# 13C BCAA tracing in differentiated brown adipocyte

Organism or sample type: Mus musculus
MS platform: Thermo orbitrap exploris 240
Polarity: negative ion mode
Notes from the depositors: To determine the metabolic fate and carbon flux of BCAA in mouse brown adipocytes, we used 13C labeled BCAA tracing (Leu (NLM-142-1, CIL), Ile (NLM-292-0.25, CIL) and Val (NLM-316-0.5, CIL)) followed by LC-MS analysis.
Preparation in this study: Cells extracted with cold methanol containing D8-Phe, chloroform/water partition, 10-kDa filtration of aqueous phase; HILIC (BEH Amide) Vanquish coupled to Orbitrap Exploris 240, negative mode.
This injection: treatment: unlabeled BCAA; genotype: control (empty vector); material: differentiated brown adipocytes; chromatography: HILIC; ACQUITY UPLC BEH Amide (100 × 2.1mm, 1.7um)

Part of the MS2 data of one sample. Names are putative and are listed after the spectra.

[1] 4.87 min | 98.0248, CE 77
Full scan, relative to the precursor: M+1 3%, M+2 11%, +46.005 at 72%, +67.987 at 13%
41.999/31 CNO- (C3H4O lost)
59.014/50 C2H3O2- (C2HN lost)
61.988/32
98.025/999 C4H4NO2- precursor
[2] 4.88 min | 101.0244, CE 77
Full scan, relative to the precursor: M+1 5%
55.019/48 C3H3O- (CH2O2 lost)
56.996/37
57.035/469 C3H5O- (CO2 lost)
59.014/29 C2H3O2- (C2H2O lost)
61.988/50
71.014/41 C3H3O2- (CH2O lost)
73.030/42 C3H5O2- (CO lost)
83.014/31 C4H3O2- (H2O lost)
101.024/999 C4H5O3- precursor
[3] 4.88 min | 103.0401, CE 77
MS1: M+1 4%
55.019/44 C3H3O- (CH4O2 lost)
59.014/108 C2H3O2- (C2H4O lost)
73.030/999 C3H5O2- (CH2O lost)
103.040/448 C4H7O3- precursor
[4] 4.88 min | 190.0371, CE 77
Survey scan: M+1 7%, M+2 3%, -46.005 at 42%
43.019/27
50.004/71 C3N-
58.030/44
65.014/31
66.010/102
67.030/28
68.014/31
74.025/37
84.045/19
92.025/59 C4H2N3- (C3H2N2O2 lost)
102.056/139
119.036/176 C5H3N4- (C2HNO2 lost)
120.020/43
128.035/17
132.012/19
144.020/42
144.866/19
146.046/367
147.031/787
148.015/146
159.847/18
190.037/999 C7H4N5O2- precursor
[5] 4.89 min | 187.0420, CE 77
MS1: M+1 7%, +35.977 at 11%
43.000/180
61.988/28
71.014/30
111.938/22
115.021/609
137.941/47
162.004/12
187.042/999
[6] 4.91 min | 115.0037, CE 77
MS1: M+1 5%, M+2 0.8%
41.003/113 C2HO- (C2H2O3 lost)
43.019/77 C2H3O- (C2O3 lost)
44.998/92 CHO2- (C3H2O2 lost)
53.003/12
71.014/999 C3H3O2- (CO2 lost)
87.009/42 C3H3O3- (CO lost)
115.004/439 C4H3O4- precursor
[7] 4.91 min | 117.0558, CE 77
41.003/43 C2HO- (C3H8O2 lost)
43.019/38
44.998/94 CHO2- (C4H8O lost)
59.014/999 C2H3O2- (C3H6O lost)
71.014/167 C3H3O2- (C2H6O lost)
73.018/72
73.030/179 C3H5O2- (C2H4O lost)
99.864/34
99.926/215
110.001/34
115.041/33
117.056/418 C5H9O3- precursor
[8] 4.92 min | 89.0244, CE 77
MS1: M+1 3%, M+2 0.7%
41.003/30 C2HO- (CH4O2 lost)
43.019/196 C2H3O- (CH2O2 lost)
71.014/11 C3H3O2- (H2O lost)
87.009/9
89.024/999 C3H5O3- precursor
[9] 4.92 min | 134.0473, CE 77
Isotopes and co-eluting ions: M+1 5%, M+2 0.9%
65.015/27 C3HN2- (C2H3N3 lost)
68.025/5
92.025/31 C4H2N3- (CH2N2 lost)
107.036/120 C4H3N4- (HCN lost)
134.047/999 C5H4N5- precursor
[10] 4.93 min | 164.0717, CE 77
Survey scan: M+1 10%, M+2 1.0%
72.009/428 C2H2NO2- (C7H8 lost)
103.055/10
119.050/37
134.024/14
147.045/999 C9H7O2- (NH3 lost)
164.072/735 C9H10NO2- precursor
[11] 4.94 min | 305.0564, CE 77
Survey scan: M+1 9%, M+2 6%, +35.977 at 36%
59.014/100 C2H3O2-
61.971/305
61.988/413
63.962/309
74.025/203 C2H4NO2-
79.981/319
97.041/80 C4H5N2O-
98.025/98 C4H4NO2-
99.057/156 C4H7N2O-
100.023/91 C4H6NS-
113.036/999 C4H5N2O2-
126.905/85
137.072/313 C7H9N2O-
143.046/176 C5H7N2O3-
149.036/232 C7H5N2O2-
153.067/318 C7H9N2O2-
162.067/122 C8H8N3O-
164.072/63
179.095/53 C8H11N4O-
180.078/775 C8H10N3O2-
222.953/59
224.068/482 C9H10N3O4- (H3NO2S lost)
[12] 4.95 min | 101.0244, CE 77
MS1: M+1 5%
55.019/87 C3H3O- (CH2O2 lost)
55.992/26
57.035/508 C3H5O- (CO2 lost)
61.988/34
71.014/53 C3H3O2- (CH2O lost)
73.030/34 C3H5O2- (CO lost)
83.014/54 C4H3O2- (H2O lost)
89.121/24
95.039/26
101.025/999 C4H5O3- precursor
[13] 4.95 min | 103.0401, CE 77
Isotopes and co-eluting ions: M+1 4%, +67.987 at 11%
55.019/36
57.035/39
59.014/174 C2H3O2- (C2H4O lost)
70.902/17
73.030/999 C3H5O2- (CH2O lost)
103.040/446 C4H7O3- precursor
[14] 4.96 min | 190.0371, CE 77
43.019/31
50.004/71 C3N-
58.030/83
65.015/23
66.010/78
67.030/38
68.014/33
74.025/76
84.045/29
89.024/19
92.025/41 C4H2N3- (C3H2N2O2 lost)
102.056/220
110.025/17
119.036/157 C5H3N4- (C2HNO2 lost)
127.033/15
128.035/32
144.021/41
146.046/475
147.031/850
148.015/101
163.015/16
190.037/999 C7H4N5O2- precursor
[15] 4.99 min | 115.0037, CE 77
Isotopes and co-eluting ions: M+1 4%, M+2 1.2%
41.003/106 C2HO- (C2H2O3 lost)
43.019/73 C2H3O- (C2O3 lost)
44.998/84 CHO2- (C3H2O2 lost)
59.014/13
71.014/999 C3H3O2- (CO2 lost)
87.009/36
115.004/397 C4H3O4- precursor
[16] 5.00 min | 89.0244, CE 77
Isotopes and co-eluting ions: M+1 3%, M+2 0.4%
41.003/40 C2HO- (CH4O2 lost)
43.019/208 C2H3O- (CH2O2 lost)
59.014/5
71.014/12 C3H3O2- (H2O lost)
87.009/9
89.024/999 C3H5O3- precursor
[17] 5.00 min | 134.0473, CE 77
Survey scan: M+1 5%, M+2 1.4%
65.015/24 C3HN2- (C2H3N3 lost)
68.025/6
92.025/28 C4H2N3- (CH2N2 lost)
107.036/119 C4H3N4- (HCN lost)
134.047/999 C5H4N5- precursor
[18] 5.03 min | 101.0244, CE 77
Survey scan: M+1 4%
55.019/99 C3H3O- (CH2O2 lost)
57.035/523 C3H5O- (CO2 lost)
71.014/78 C3H3O2- (CH2O lost)
73.030/59 C3H5O2- (CO lost)
83.014/52 C4H3O2- (H2O lost)
101.024/999 C4H5O3- precursor
[19] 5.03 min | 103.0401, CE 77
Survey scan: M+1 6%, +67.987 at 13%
59.014/156 C2H3O2- (C2H4O lost)
73.030/999 C3H5O2- (CH2O lost)
79.908/20
103.040/480 C4H7O3- precursor
[20] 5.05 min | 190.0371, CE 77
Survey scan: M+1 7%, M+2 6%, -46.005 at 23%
45.943/16
50.004/45 C3N-
58.989/15
65.015/34 C3HN2-
66.010/89
67.030/30
68.014/24
92.026/48 C4H2N3- (C3H2N2O2 lost)
119.036/183 C5H3N4- (C2HNO2 lost)
120.020/27
130.087/24
144.021/26
144.046/42
147.031/814
148.015/123
152.000/15
173.973/15
190.037/999 C7H4N5O2- precursor

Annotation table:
1 (98.0248): Composition C4H4NO2-; not identified further.
2 (101.0244): Composition C4H5O3-; not identified further. May be an in-source fragment.
3 (103.0401): Composition C4H7O3-; not identified further.
4 (190.0371): Composition C7H4N5O2-; not identified further. Likely class: Pteridines and derivatives.
5 (187.0420): No annotation.
6 (115.0037): Composition C4H3O4-; not identified further.
7 (117.0558): Composition C5H9O3-; not identified further.
8 (89.0244): Composition C3H5O3-; not identified further. May be an in-source fragment.
9 (134.0473): Best structure, with high confidence: Adenine, Nc1nc[nH]c2ncnc1-2 (C5H5N5, [M-H]-).
Structure candidates for C5H5N5 [M-H]-, most likely first: Adenine, Nc1nc[nH]c2ncnc1-2 (0.95) | other (0.05)
10 (164.0717): Composition C9H10NO2-; not identified further. Likely class: Carboxylic acids and derivatives.
11 (305.0564): Best ion formula, uncertain: C9H13N4O6S-.
12 (101.0244): Composition C4H5O3-; not identified further. May be an in-source fragment.
13 (103.0401): Composition C4H7O3-; not identified further.
14 (190.0371): Composition C7H4N5O2-; not identified further. Likely class: Pteridines and derivatives.
15 (115.0037): Composition C4H3O4-; not identified further.
16 (89.0244): Composition C3H5O3-; not identified further.
17 (134.0473): Best structure, with high confidence: Adenine, Nc1nc[nH]c2ncnc1-2 (C5H5N5, [M-H]-).
Structure candidates for C5H5N5 [M-H]-, most likely first: Adenine, Nc1nc[nH]c2ncnc1-2 (0.95) | other (0.05)
18 (101.0244): Composition C4H5O3-; not identified further.
19 (103.0401): Composition C4H7O3-; not identified further.
20 (190.0371): Composition C7H4N5O2-; not identified further. Likely class: Pteridines and derivatives.
